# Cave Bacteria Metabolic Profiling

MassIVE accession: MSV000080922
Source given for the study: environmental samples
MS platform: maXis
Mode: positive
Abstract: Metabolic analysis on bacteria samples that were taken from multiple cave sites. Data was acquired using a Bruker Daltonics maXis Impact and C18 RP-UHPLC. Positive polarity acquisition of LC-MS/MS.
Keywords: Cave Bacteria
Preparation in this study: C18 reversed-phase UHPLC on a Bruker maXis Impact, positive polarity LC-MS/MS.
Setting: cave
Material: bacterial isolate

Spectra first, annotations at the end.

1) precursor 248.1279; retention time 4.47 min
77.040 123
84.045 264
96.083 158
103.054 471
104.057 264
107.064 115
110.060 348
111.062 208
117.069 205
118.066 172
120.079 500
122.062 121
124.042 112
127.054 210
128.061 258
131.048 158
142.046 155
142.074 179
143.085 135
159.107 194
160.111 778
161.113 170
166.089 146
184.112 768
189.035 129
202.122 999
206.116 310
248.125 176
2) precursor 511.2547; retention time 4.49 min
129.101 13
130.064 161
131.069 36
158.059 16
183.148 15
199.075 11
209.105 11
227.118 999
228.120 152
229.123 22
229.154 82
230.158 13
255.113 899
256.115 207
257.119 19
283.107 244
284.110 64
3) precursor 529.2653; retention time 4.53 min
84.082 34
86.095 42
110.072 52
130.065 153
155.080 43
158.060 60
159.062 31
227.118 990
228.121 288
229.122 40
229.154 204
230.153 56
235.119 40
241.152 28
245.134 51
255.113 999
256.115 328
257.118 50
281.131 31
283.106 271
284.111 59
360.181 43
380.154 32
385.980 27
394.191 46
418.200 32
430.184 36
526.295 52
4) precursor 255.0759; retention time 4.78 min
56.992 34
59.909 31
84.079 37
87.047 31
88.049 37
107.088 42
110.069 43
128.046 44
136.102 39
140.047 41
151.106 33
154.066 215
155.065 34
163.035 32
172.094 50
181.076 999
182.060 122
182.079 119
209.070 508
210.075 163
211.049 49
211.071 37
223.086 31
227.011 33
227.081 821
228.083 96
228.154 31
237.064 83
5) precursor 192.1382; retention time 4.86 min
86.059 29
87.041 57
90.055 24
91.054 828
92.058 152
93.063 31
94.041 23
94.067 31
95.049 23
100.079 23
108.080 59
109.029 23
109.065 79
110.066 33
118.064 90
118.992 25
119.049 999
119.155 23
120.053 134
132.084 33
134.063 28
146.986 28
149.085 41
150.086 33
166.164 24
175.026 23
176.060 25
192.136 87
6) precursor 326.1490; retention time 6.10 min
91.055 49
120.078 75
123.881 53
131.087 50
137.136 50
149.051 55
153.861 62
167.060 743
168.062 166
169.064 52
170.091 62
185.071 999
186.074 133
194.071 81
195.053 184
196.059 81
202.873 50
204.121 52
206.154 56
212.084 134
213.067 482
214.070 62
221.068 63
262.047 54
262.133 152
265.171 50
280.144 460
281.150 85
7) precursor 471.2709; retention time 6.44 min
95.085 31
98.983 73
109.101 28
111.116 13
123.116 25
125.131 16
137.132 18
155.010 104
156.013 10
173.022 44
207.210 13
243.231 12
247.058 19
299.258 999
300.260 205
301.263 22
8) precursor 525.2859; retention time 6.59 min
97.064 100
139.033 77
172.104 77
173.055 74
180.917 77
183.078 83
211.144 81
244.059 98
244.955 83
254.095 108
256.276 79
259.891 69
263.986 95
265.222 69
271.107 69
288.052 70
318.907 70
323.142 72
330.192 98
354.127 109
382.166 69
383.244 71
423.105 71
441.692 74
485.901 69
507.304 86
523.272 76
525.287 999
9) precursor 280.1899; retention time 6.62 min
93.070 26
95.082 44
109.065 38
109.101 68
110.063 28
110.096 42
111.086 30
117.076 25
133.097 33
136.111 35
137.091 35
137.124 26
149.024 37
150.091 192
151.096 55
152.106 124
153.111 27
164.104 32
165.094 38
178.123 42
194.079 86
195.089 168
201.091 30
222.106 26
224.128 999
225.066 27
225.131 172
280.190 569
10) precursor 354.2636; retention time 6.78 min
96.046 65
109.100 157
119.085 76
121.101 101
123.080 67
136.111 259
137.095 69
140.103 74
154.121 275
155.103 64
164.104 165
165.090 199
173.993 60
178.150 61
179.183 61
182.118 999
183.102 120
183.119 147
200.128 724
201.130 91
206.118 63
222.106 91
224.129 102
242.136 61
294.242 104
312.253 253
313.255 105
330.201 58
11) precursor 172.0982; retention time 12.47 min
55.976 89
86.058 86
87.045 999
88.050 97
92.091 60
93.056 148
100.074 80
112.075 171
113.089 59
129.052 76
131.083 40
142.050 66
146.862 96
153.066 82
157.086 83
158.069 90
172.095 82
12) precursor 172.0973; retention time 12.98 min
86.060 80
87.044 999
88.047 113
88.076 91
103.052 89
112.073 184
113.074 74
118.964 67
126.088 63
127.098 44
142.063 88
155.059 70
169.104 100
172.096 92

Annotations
1 (248.1279): Likely formula C14H17NO3 ([M+H]+, ion C14H18NO3+). Class: Carboxylic acids and derivatives. Estimated probability 0.97.
Annotated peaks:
- 77.040 C6H5+
- 84.045 C4H6NO+
- 103.054 C8H7+
- 110.060 C6H8NO+
- 117.069 C9H9+
- 118.066 C8H8N+
- 122.062 C7H8NO+
- 127.054 C10H7+
- 131.048 C9H7O+
- 143.085 C11H11+
- 160.111 C11H14N+ (C3H4O3 lost)
- 184.112 C13H14N+ (CH2O2 + H2O lost)
- 202.122 C13H16NO+ (CH2O2 lost)
- 206.116 C12H16NO2+ (C2H2O lost)
Ranked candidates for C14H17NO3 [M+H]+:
- 15% 2-(4-oxopent-2-en-2-ylamino)-3-phenylpropanoic acid, CC(=O)C=C(C)NC(Cc1ccccc1)C(=O)O
- 85% other
2 (511.2547): Likely formula C27H34N4O6 ([M+H]+, ion C27H35N4O6+).
Annotated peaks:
- 130.064 C9H8N+
- 227.118 C14H15N2O+
- 229.154 C11H21N2O3+
- 255.113 C15H15N2O2+
3 (529.2653): Composition C27H37N4O7+; not identified further. Another ion of the same compound would help confirm this.
Annotated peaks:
- 86.095 C5H12N+
- 110.072 C5H8N3+
- 130.065 C9H8N+
- 155.080 C7H11N2O2+
- 158.060 C10H8NO+
- 227.118 C14H15N2O+
- 229.154 C11H21N2O3+
- 230.153 C15H20NO+
- 245.134 C19H17+
- 255.113 C15H15N2O2+
- 360.181 C20H26NO5+
4 (255.0759): Likely formula C14H10N2O3 ([M+H]+, ion C14H11N2O3+).
Annotated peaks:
- 154.066 C11H8N+
- 181.076 C12H9N2+ (C2H2O3 lost)
- 182.060 C12H8NO+ (C2H3NO2 lost)
- 209.070 C13H9N2O+ (CH2O2 lost)
- 211.049 C12H7N2O2+ (C2H4O lost)
- 227.081 C13H11N2O2+ (CO lost)
- 237.064 C14H9N2O2+ (H2O lost)
Ranked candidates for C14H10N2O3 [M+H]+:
- 15% 9H-Pyrido(3,4-b)indole-3-carboxylic acid, 1-acetyl-, CC(=O)c1nc(C(=O)O)cc2c1[nH]c1ccccc12
- 10% O=C(O)c1cc2c([nH]c3ccccc32)c(C=CO)n1 (in silico)
- 75% other
5 (192.1382): Composition C12H18NO+; not identified further. Estimated probability 1.00.
Annotated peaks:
- 91.054 C7H7+
- 108.080 C7H10N+ (C5H8O lost)
- 109.065 C7H9O+ (C5H9N lost)
- 118.064 C8H8N+ (C4H10O lost)
- 119.049 C8H7O+ (C4H11N lost)
6 (326.1490): Likely formula C18H19N3O3 ([M+H]+, ion C18H20N3O3+). Estimated probability 0.94.
Annotated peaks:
- 91.055 C7H7+
- 131.087 C10H11+
- 167.060 C11H7N2+
- 170.091 C7H12N3O2+
- 185.071 C11H9N2O+
- 194.071 C12H8N3+
- 195.053 C12H7N2O+
- 262.133 C17H16N3+ (CH2O2 + H2O lost)
- 280.144 C17H18N3O+ (CH2O2 lost)
Ranked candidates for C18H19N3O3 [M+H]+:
- 51% CC(C)CC(NC(=O)c1cc2c(cn1)[nH]c1ccccc12)C(=O)O
- 7% CCC(C)C(NC(=O)c1cc2c(cn1)[nH]c1ccccc12)C(=O)O
- 42% other
7 (471.2709): Lipid LPG 15:0 (C21H43O9P, [M+H]+); chains and positions are not fixed. Estimated probability 0.96.
Annotated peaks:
- 98.983 H4O4P+
- 155.010 C3H8O5P+
- 299.258 C18H35O3+
8 (525.2859): No confident match or formula.
9 (280.1899): Likely formula C16H25NO3 ([M+H]+, ion C16H26NO3+).
Annotated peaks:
- 109.101 C8H13+
- 110.096 C7H12N+
- 150.091 C9H12NO+
- 152.106 C9H14NO+
- 178.123 C11H16NO+
- 194.079 C10H12NO3+ (C6H14 lost)
- 224.128 C12H18NO3+ (C4H8 lost)
- 280.190 C16H26NO3+ (precursor)
10 (354.2636): Composition C20H36NO4+; not identified further. Estimated probability 1.00.
Annotated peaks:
- 96.046 C5H6NO+
- 109.100 C8H13+
- 119.085 C9H11+
- 121.101 C9H13+
- 123.080 C8H11O+
- 136.111 C9H14N+
- 137.095 C9H13O+
- 154.121 C9H16NO+
- 165.090 C10H13O2+
- 182.118 C10H16NO2+
- 183.102 C10H15O3+
- 200.128 C10H18NO3+
- 224.129 C12H18NO3+
- 294.242 C18H32NO2+ (C2H4O2 lost)
- 312.253 C18H34NO3+ (C2H2O lost)
11 (172.0982): Composition C8H14NO3+; not identified further.
Annotated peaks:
- 86.058 C4H8NO+ (C4H6O2 lost)
- 87.045 C4H7O2+ (C4H7NO lost)
- 93.056 C3H9O3+ (C5H5N lost)
- 112.075 C6H10NO+ (C2H4O2 lost)
- 142.050 C6H8NO3+ (C2H6 lost)
- 172.095 C8H14NO3+ (precursor)
12 (172.0973): Composition C8H14NO3+; not identified further.
Annotated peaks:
- 86.060 C4H8NO+ (C4H6O2 lost)
- 87.044 C4H7O2+ (C4H7NO lost)
- 88.076 C4H10NO+ (C4H4O2 lost)
- 172.096 C8H14NO3+ (precursor)
